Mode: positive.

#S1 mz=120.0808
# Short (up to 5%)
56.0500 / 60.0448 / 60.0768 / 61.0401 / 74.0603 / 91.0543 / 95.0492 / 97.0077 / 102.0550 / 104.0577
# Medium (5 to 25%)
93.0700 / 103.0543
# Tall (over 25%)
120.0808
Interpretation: Ion formula C8H10N+; adduct and structure open. tR 0.5 min.
Assigned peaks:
  56.0500 C3H6N+ loss of C5H4
  91.0543 C7H7+ loss of CH3N
  93.0700 C7H9+ loss of HCN
  103.0543 C8H7+ loss of NH3
  120.0808 C8H10N+ precursor

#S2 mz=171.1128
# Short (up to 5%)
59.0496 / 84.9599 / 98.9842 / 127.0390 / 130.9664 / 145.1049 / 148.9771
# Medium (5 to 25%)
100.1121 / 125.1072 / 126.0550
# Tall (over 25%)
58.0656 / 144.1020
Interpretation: Ion formula C8H15N2O2+; adduct and structure open. tR 0.9 min.
Assigned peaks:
  58.0656 C3H8N+
  100.1121 C6H14N+ loss of C2HNO2
  125.1072 C7H13N2+ loss of CH2O2
  126.0550 C6H8NO2+ loss of C2H7N
  144.1020 C7H14NO2+ loss of HCN

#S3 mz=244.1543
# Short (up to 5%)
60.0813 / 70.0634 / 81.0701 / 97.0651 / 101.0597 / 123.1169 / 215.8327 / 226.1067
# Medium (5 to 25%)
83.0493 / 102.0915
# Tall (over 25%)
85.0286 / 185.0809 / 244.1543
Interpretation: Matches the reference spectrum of CAR 5:1: C12H22NO4, ion [M]+. Double-bond position and branching are not determined. Class: acylcarnitine. tR 1.1 min.
Assigned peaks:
  60.0813 C3H10N+
  83.0493 C5H7O+
  85.0286 C4H5O2+
  101.0597 C5H9O2+
  185.0809 C9H13O4+ loss of C3H9N
  244.1543 C12H22NO4+ precursor

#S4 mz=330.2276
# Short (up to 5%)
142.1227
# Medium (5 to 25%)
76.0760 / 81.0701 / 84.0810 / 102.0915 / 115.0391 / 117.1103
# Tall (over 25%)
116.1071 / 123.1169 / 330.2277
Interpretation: Likely formula C17H31NO5 ([M+H]+, ion C17H32NO5+). Class: Fatty Acyls. tR 1.4 min.
Assigned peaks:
  76.0760 C3H10NO+
  81.0701 C6H9+
  84.0810 C5H10N+
  102.0915 C5H12NO+
  115.0391 C5H7O3+
  116.1071 C6H14NO+
  123.1169 C9H15+
  330.2277 C17H32NO5+ precursor
Structure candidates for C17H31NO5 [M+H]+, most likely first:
  COCCN1C(C)(C)CC(OC(=O)CCCC(=O)O)CC1(C)C (in silico) 0.09
  COCCN1C(C)(C)CC(OC(=O)CCC(=O)OC)CC1(C)C (in silico) 0.06
  not listed 0.85

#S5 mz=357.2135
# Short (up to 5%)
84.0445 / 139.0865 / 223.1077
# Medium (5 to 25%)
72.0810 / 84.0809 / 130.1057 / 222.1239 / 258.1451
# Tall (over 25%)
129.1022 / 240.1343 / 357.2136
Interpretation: Ion formula C16H29N4O5+; adduct and structure open. tR 0.5 min.
Assigned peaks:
  72.0810 C4H10N+
  84.0445 C4H6NO+
  84.0809 C5H10N+
  129.1022 C6H13N2O+
  222.1239 C11H16N3O2+
  240.1343 C11H18N3O3+
  258.1451 C11H20N3O4+ loss of C5H9NO
  357.2136 C16H29N4O5+ precursor
Structure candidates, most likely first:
  Glu-Lys-Val, CC(C)C(NC(=O)C(CCCCN)NC(=O)C(N)CCC(=O)O)C(=O)O as [M+H-H2O]+ 0.17
  CC(C)C(NC(=O)C(CCCCN)NC(=O)C1CCC(=O)N1)C(=O)O as [M+H]+ (in silico) 0.11
  not listed 0.72

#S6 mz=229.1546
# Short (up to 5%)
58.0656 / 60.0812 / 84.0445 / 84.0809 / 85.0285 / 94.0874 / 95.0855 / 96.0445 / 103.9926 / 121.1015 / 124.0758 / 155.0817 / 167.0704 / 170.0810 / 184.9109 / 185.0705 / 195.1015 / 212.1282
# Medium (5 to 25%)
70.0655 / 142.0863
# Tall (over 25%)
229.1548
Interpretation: Ion formula C11H21N2O3+; adduct and structure open. tR 0.4 min.
Assigned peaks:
  58.0656 C3H8N+
  60.0812 C3H10N+
  70.0655 C4H8N+
  84.0445 C4H6NO+
  84.0809 C5H10N+
  85.0285 C4H5O2+
  95.0855 C7H11+
  96.0445 C5H6NO+
  121.1015 C9H13+
  124.0758 C7H10NO+
  142.0863 C7H12NO2+ loss of C4H9NO
  155.0817 C7H11N2O2+ loss of C4H10O
  170.0810 C8H12NO3+ loss of C3H9N
  212.1282 C11H18NO3+ loss of NH3
  229.1548 C11H21N2O3+ precursor

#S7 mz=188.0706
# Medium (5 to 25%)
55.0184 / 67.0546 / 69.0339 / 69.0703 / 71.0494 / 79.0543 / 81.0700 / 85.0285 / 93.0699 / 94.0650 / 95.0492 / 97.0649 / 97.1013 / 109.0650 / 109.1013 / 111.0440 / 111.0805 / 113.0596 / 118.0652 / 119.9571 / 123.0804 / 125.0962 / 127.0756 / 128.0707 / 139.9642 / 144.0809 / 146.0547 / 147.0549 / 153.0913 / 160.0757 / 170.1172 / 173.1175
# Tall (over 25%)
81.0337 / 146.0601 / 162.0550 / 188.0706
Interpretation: Ion formula C11H10NO2+; adduct and structure open. tR 1.2 min.
Assigned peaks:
  55.0184 C3H3O+
  67.0546 C5H7+
  69.0339 C4H5O+
  79.0543 C6H7+
  81.0337 C5H5O+
  85.0285 C4H5O2+
  95.0492 C6H7O+ loss of C5H3NO
  111.0440 C6H7O2+ loss of C5H3N
  118.0652 C8H8N+ loss of C3H2O2
  144.0809 C10H10N+ loss of CO2
  146.0601 C9H8NO+ loss of C2H2O
  160.0757 C10H10NO+ loss of CO
  162.0550 C9H8NO2+ loss of C2H2
  188.0706 C11H10NO2+ precursor

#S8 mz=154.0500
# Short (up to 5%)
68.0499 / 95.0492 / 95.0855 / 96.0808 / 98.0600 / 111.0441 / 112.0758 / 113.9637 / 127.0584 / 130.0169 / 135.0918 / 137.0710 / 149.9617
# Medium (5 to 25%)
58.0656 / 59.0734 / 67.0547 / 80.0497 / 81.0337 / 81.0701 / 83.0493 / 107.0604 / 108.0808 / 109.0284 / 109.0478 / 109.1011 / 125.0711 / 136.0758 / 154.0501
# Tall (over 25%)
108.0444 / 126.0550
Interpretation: Likely formula C7H7NO3 ([M+H]+, ion C7H8NO3+). tR 1.2 min.
Assigned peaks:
  67.0547 C5H7+ loss of C2HNO3
  68.0499 C4H6N+ loss of C3H2O3
  80.0497 C5H6N+ loss of C2H2O3
  81.0337 C5H5O+ loss of C2H3NO2
  83.0493 C5H7O+ loss of C2HNO2
  95.0492 C6H7O+ loss of CHNO2
  108.0444 C6H6NO+ loss of CH2O2
  109.0284 C6H5O2+ loss of CH3NO
  111.0441 C6H7O2+ loss of HNCO
  126.0550 C6H8NO2+ loss of CO
  154.0501 C7H8NO3+ precursor

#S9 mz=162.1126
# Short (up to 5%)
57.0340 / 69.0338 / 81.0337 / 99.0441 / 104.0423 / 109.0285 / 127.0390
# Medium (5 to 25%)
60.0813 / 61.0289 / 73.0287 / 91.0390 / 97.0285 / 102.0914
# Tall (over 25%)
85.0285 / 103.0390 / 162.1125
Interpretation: Ion formula C7H16NO3+; adduct and structure open. tR 0.3 min.
Assigned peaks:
  57.0340 C3H5O+
  60.0813 C3H10N+
  61.0289 C2H5O2+
  69.0338 C4H5O+ loss of C3H11NO2
  73.0287 C3H5O2+ loss of C4H11NO
  85.0285 C4H5O2+ loss of C3H11NO
  91.0390 C3H7O3+ loss of C4H9N
  99.0441 C5H7O2+ loss of C2H9NO
  102.0914 C5H12NO+ loss of C2H4O2
  103.0390 C4H7O3+ loss of C3H9N
  162.1125 C7H16NO3+ precursor

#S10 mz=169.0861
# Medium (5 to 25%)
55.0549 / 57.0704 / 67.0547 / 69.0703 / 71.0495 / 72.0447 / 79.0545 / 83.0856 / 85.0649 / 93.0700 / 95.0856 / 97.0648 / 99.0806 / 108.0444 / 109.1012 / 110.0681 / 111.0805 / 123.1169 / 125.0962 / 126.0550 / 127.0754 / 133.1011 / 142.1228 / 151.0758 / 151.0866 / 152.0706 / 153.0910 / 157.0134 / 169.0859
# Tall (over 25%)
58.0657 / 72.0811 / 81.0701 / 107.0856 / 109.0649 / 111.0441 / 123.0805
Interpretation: Likely formula C9H12O3 ([M+H]+, ion C9H13O3+). tR 1.4 min.
Assigned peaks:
  55.0549 C4H7+
  57.0704 C4H9+
  67.0547 C5H7+
  69.0703 C5H9+
  71.0495 C4H7O+ loss of C5H6O2
  79.0545 C6H7+ loss of C3H6O3
  81.0701 C6H9+ loss of C3H4O3
  83.0856 C6H11+ loss of C3H2O3
  85.0649 C5H9O+ loss of C4H4O2
  93.0700 C7H9+ loss of C2H4O3
  95.0856 C7H11+ loss of C2H2O3
  97.0648 C6H9O+ loss of C3H4O2
  99.0806 C6H11O+ loss of C3H2O2
  107.0856 C8H11+ loss of CH2O3
  109.0649 C7H9O+ loss of C2H4O2
  111.0441 C6H7O2+ loss of C3H6O
  111.0805 C7H11O+ loss of C2H2O2
  123.0805 C8H11O+ loss of CH2O2
  125.0962 C8H13O+ loss of CO2
  127.0754 C7H11O2+ loss of C2H2O
  151.0758 C9H11O2+ loss of H2O
  169.0859 C9H13O3+ precursor

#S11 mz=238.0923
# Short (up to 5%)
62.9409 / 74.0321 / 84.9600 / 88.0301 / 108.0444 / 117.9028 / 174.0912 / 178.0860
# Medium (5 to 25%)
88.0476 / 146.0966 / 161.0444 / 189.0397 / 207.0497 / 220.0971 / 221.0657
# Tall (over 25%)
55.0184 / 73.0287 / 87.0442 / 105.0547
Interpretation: Likely formula C8H12O7 ([M+NH4]+, ion C8H16NO7+). tR 1.2 min.
Assigned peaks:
  55.0184 C3H3O+
  73.0287 C3H5O2+
  87.0442 C4H7O2+
  105.0547 C4H9O3+
  161.0444 C6H9O5+ loss of C2H7NO2
  189.0397 C7H9O6+ loss of CH7NO
  207.0497 C7H11O7+ loss of CH5N
  221.0657 C8H13O7+ loss of NH3

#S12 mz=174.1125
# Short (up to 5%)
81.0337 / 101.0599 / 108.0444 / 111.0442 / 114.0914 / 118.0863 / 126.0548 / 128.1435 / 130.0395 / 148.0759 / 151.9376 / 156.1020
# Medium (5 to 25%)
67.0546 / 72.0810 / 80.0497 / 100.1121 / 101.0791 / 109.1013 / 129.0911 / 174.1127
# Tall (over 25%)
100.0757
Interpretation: Ion formula C8H16NO3+; adduct and structure open. tR 0.9 min.
Assigned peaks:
  67.0546 C5H7+
  72.0810 C4H10N+
  80.0497 C5H6N+ loss of C3H10O3
  81.0337 C5H5O+ loss of C3H11NO2
  100.0757 C5H10NO+ loss of C3H6O2
  100.1121 C6H14N+ loss of C2H2O3
  108.0444 C6H6NO+ loss of C2H10O2
  126.0548 C6H8NO2+ loss of C2H8O
  129.0911 C7H13O2+ loss of CH3NO
  174.1127 C8H16NO3+ precursor

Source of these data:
Source: Homo sapiens
Instrument: Q Exactive
Material: human milk
Keywords: Human milk, Breastmilk
MassIVE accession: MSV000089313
